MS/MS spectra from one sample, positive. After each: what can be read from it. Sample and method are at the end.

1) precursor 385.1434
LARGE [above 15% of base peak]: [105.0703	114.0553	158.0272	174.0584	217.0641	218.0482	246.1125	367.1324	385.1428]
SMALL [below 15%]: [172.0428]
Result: Likely formula C17H24N2O6S ([M+H]+, ion C17H25N2O6S+). Class: Carboxylic acids and derivatives. Eluted at 7.3 min.

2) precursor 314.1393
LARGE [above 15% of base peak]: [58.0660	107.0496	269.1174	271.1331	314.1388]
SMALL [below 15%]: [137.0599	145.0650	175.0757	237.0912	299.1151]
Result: Peaks explained: 271.1331 C17H19O3+, 269.1174 C17H17O3+, 237.0912 C16H13O2+, 175.0757 C11H11O2+, 107.0496 C7H7O+, 58.0660 C3H8N+. The ion is C18H20NO4+. Eluted at 6.4 min.

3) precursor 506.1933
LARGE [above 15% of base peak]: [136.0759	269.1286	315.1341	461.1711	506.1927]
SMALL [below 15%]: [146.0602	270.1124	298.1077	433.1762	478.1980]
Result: Likely formula C27H27N3O7 ([M+H]+, ion C27H28N3O7+). Class: Carboxylic acids and derivatives. Eluted at 6.8 min.
Ranked candidates for C27H27N3O7 [M+H]+: 0.12 NC1Cc2ccc(O)c(c2)Oc2ccc(cc2)CC(C(=O)O)NC(=O)C(Cc2ccc(O)cc2)NC1=O (in silico); 0.04 NC1Cc2ccc(cc2)Oc2cc(ccc2O)CC(C(=O)O)NC(=O)C(Cc2ccc(O)cc2)NC1=O (in silico); 0.84 other

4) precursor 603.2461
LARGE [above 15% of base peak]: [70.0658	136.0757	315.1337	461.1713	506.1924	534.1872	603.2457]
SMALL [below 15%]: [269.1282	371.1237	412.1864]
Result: Main product ions: 461.1713 C26H25N2O6+, 70.0658 C4H8N+. Likely formula C32H34N4O8 ([M+H]+, ion C32H35N4O8+). Class: Carboxylic acids and derivatives. Eluted at 7.5 min.

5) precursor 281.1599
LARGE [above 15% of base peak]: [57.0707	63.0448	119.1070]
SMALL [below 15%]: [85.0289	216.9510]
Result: Likely formula C12H24O7 ([M+H]+, ion C12H25O7+). Class: Organooxygen compounds. Eluted at 7.0 min.
Ranked candidates for C12H24O7 [M+H]+: 0.22 2-(2-butoxyethoxy)-6-(hydroxymethyl)oxane-3,4,5-triol, CCCCOCCOC1OC(CO)C(O)C(O)C1O (in silico); 0.78 other

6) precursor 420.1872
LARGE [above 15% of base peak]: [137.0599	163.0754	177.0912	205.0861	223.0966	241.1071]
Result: Fragment formulas: 223.0966 C12H15O4+, 205.0861 C12H13O3+, 137.0599 C8H9O2+. Likely formula C18H26O10 ([M+NH4]+, ion C18H30NO10+). Eluted at 7.3 min.

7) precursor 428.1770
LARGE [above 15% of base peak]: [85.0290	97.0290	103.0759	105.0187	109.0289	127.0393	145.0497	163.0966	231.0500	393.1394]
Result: Likely formula C16H26O12 ([M+NH4]+, ion C16H30NO12+). Eluted at 7.5 min.

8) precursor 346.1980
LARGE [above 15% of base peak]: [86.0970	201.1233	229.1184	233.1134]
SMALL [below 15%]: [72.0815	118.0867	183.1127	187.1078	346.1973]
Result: Likely formula C15H27N3O6 ([M+H]+, ion C15H28N3O6+). Class: Polypeptides. Eluted at 6.3 min.
Ranked candidates for C15H27N3O6 [M+H]+: 0.48 Ile-Asp-Val, CCC(C)C(N)C(=O)NC(CC(=O)O)C(=O)NC(C(=O)O)C(C)C; 0.17 Leu-Asp-Val, CC(C)CC(N)C(=O)NC(CC(=O)O)C(=O)NC(C(=O)O)C(C)C; 0.35 other

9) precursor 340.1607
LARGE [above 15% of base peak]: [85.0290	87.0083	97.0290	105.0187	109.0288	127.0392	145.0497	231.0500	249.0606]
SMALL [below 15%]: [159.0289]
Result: Peaks explained: 127.0392 C6H7O3+, 105.0187 C3H5O4+. Likely formula C13H22O9 ([M+NH4]+, ion C13H26NO9+). Eluted at 7.5 min.
Ranked candidates for C13H22O9 [M+NH4]+: 0.11 CCCCOC1OC(COC(=O)CC(=O)O)C(O)C(O)C1O (in silico); 0.03 CC(C)COC1OC(COC(=O)CC(=O)O)C(O)C(O)C1O (in silico); 0.86 other

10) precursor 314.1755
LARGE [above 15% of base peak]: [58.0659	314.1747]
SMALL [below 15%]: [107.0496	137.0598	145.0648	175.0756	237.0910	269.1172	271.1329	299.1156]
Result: Fragment formulas: 271.1329 C17H19O3+, 269.1172 C17H17O3+, 237.0910 C16H13O2+, 175.0756 C11H11O2+, 107.0496 C7H7O+, 58.0659 C3H8N+. Level 2: Lotusine | C19H24NO3 | [M]+ | c1(O)ccc(CC2c3cc(OC)c(O)cc3CC[N+]2(C)C)cc1. (Organoheterocyclic compounds / Isoquinolines and derivatives). Eluted at 6.4 min.

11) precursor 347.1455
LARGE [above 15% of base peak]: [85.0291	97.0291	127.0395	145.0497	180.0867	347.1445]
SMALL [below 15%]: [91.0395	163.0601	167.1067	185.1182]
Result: Fragment formulas: 180.0867 C6H14NO5+, 163.0601 C6H11O5+, 145.0497 C6H9O4+, 127.0395 C6H7O3+, 97.0291 C5H5O2+, 85.0291 C4H5O2+. Likely formula C14H19NO8 ([M+NH4]+, ion C14H23N2O8+). Class: Organooxygen compounds. Eluted at 6.6 min.
Ranked candidates for C14H19NO8 [M+NH4]+: 0.13 O=[N+]([O-])CCc1ccc(OC2OC(CO)C(O)C(O)C2O)cc1; 0.04 O=[N+]([O-])c1ccc(CCOC2OC(CO)C(O)C(O)C2O)cc1; 0.83 other

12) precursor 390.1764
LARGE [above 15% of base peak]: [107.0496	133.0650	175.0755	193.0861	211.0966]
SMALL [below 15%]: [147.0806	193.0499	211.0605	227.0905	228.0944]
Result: Peaks explained: 193.0861 C11H13O3+, 175.0755 C11H11O2+. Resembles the [M+NH4]+ spectrum of Benzenepentanoic acid, beta-(hexopyranosyloxy)- (O=C(O)CC(CCc1ccccc1)OC1OC(CO)C(O)C(O)C1O, m/z 374.1809); the precursor differs by +O. 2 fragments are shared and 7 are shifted. Formula C17H24O9, [M+NH4]+. Most simply an extra oxygen (hydroxylated or oxidized form), position undetermined. Treat the relationship as a lead only. Eluted at 6.8 min.

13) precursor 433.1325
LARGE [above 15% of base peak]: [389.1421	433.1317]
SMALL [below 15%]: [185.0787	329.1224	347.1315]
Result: Likely formula C16H26O12 ([M+Na]+, ion C16H26NaO12+). Eluted at 7.6 min.

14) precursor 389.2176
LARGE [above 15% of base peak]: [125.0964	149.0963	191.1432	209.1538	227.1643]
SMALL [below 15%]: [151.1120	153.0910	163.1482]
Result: Peaks explained: 209.1538 C13H21O2+, 191.1432 C13H19O+, 149.0963 C10H13O+. Likely formula C19H32O8 ([M+H]+, ion C19H33O8+). Class: Fatty Acyls. Eluted at 7.4 min.

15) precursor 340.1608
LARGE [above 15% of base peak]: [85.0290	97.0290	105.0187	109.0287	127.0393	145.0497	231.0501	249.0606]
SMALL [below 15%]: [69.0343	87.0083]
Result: Likely formula C13H22O9 ([M+NH4]+, ion C13H26NO9+). Eluted at 6.7 min.
Ranked candidates for C13H22O9 [M+NH4]+: 0.11 CCCCOC1OC(COC(=O)CC(=O)O)C(O)C(O)C1O (in silico); 0.03 CC(C)COC1OC(COC(=O)CC(=O)O)C(O)C(O)C1O (in silico); 0.86 other

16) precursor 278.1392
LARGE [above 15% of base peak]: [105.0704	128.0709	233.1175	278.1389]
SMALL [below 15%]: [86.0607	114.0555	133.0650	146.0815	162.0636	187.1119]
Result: Peaks explained: 233.1175 C14H17O3+, 128.0709 C6H10NO2+, 105.0704 C8H9+. The ion is C15H20NO4+. Eluted at 7.2 min.

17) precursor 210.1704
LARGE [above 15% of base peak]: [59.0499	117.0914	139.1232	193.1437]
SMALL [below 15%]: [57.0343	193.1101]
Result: Likely formula C9H20O4 ([M+NH4]+, ion C9H24NO4+). Class: Organooxygen compounds. Eluted at 6.4 min.
Ranked candidates for C9H20O4 [M+NH4]+: 0.14 1-[2-(2-hydroxypropoxy)propoxy]propan-2-ol, CC(O)COCC(C)OCC(C)O; 0.12 3-[3-(3-hydroxypropoxy)propoxy]propan-1-ol, OCCCOCCCOCCCO; 0.07 2-[2-(2-hydroxypropoxy)propoxy]propan-1-ol, CC(O)COC(C)COC(C)CO; 0.67 other

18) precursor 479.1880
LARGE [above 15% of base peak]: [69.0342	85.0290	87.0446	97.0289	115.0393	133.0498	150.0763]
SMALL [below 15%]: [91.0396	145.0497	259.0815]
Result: Fragment formulas: 133.0498 C5H9O4+, 115.0393 C5H7O3+. Likely formula C19H27NO12 ([M+NH4]+, ion C19H31N2O12+). Eluted at 7.1 min.
Ranked candidates for C19H27NO12 [M+NH4]+: 0.50 O=[N+]([O-])CCc1ccc(OC2OC(COC3OCC(O)(CO)C3O)C(O)C(O)C2O)cc1; 0.50 other

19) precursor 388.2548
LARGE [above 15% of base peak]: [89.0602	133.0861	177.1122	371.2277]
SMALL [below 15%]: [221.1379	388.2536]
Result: Best structure, with high confidence: Octaethylene glycol, OCCOCCOCCOCCOCCOCCOCCOCCO (C16H34O9, [M+NH4]+). Class: Organooxygen compounds. Eluted at 7.3 min.
Ranked candidates for C16H34O9 [M+NH4]+: 0.92 Octaethylene glycol, OCCOCCOCCOCCOCCOCCOCCOCCO; 0.08 other

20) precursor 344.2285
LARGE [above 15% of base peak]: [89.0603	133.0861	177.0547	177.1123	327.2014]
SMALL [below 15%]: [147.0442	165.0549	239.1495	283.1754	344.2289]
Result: Assigned ions: 327.2014 C14H31O8+, 177.1123 C8H17O4+, 133.0861 C6H13O3+, 89.0603 C4H9O2+. Best structure, with high confidence: heptaethylene glycol, OCCOCCOCCOCCOCCOCCOCCO (C14H30O8, [M+NH4]+). Class: Organooxygen compounds. Eluted at 6.4 min.
Ranked candidates for C14H30O8 [M+NH4]+: 0.94 heptaethylene glycol, OCCOCCOCCOCCOCCOCCOCCO; 0.06 other

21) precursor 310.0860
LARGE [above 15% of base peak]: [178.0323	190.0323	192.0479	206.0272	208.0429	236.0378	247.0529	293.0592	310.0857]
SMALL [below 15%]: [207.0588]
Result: Likely formula C13H15N3O4S ([M+H]+, ion C13H16N3O4S+). Class: Carboxylic acids and derivatives. Eluted at 6.5 min.
Ranked candidates for C13H15N3O4S [M+H]+: 0.12 NC(Cc1cc(O)c2c(c1)SCC=N2)C(=O)NCC(=O)O (in silico); 0.05 CNC(=O)C1=Nc2c(O)cc(CC(N)C(=O)O)cc2SC1 (in silico); 0.83 other

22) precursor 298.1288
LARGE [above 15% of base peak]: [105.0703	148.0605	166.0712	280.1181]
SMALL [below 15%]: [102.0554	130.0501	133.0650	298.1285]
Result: Likely formula C14H19NO6 ([M+H]+, ion C14H20NO6+). Eluted at 7.5 min.
Ranked candidates for C14H19NO6 [M+H]+: 0.07 O=C(CCc1ccccc1)NCC(O)C(O)C(O)C(=O)O (in silico); 0.03 O=C(CCc1ccccc1)NC(C(=O)O)C(O)C(O)CO (in silico); 0.90 other

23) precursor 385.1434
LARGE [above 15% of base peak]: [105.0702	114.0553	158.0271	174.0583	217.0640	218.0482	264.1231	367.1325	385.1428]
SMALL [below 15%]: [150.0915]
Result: Likely formula C17H24N2O6S ([M+H]+, ion C17H25N2O6S+). Class: Carboxylic acids and derivatives. Eluted at 6.9 min.

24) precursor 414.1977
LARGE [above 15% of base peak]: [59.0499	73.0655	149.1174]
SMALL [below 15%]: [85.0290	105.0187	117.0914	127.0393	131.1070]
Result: Likely formula C16H28O11 ([M+NH4]+, ion C16H32NO11+). Eluted at 7.6 min.

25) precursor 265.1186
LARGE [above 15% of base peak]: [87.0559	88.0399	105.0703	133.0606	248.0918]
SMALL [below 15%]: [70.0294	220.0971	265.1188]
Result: Assigned ions: 248.0918 C13H14NO4+, 133.0606 C4H9N2O3+, 105.0703 C8H9+, 88.0399 C3H6NO2+. Level 3: related to the [M+H]+ ion of a known compound, NC(CC(=O)NC(=O)Cc1ccccc1)C(=O)O, with +CH2 (+14.0157 Da). (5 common, 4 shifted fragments) So [M+H]+ of C13H16N2O4. Suggests one more CH2 (methylated form or homolog). Eluted at 7.5 min.

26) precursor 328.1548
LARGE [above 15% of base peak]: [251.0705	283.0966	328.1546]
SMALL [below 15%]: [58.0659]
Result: The ion is C19H22NO4+. Eluted at 6.2 min.

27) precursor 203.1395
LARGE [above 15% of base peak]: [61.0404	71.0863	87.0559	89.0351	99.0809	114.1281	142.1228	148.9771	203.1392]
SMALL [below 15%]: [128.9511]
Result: The ion is C9H19N2O3+. Eluted at 6.7 min.

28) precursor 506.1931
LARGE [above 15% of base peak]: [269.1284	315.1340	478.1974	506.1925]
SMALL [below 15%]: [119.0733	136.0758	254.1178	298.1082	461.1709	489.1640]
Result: Likely formula C27H27N3O7 ([M+H]+, ion C27H28N3O7+). Class: Carboxylic acids and derivatives. Eluted at 7.5 min.
Ranked candidates for C27H27N3O7 [M+H]+: 0.12 NC1Cc2ccc(O)c(c2)Oc2ccc(cc2)CC(C(=O)O)NC(=O)C(Cc2ccc(O)cc2)NC1=O (in silico); 0.04 NC1Cc2ccc(cc2)Oc2cc(ccc2O)CC(C(=O)O)NC(=O)C(Cc2ccc(O)cc2)NC1=O (in silico); 0.84 other

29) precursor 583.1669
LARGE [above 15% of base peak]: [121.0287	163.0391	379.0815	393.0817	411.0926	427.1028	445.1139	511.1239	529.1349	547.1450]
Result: Likely formula C26H30O15 ([M+H]+, ion C26H31O15+). Eluted at 7.2 min.
Ranked candidates for C26H30O15 [M+H]+: 0.12 O=C(CC(=O)c1c(O)c(C2OCC(O)C(O)C2O)c(O)c(C2OC(CO)C(O)C(O)C2O)c1O)c1ccc(O)cc1; 0.88 other

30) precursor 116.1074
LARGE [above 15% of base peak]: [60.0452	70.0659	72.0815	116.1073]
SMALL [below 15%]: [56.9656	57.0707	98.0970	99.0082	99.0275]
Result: Fragments: 72.0815 C4H10N+, 70.0659 C4H8N+, 60.0452 C2H6NO+. The ion is C6H14NO+. Eluted at 6.8 min.

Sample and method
Organism or sample type: Piper methysticum
Acquired on: Q Exactive
Sample: strain: Issa; material: leaf
Study: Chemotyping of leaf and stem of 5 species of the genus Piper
Keywords: piper
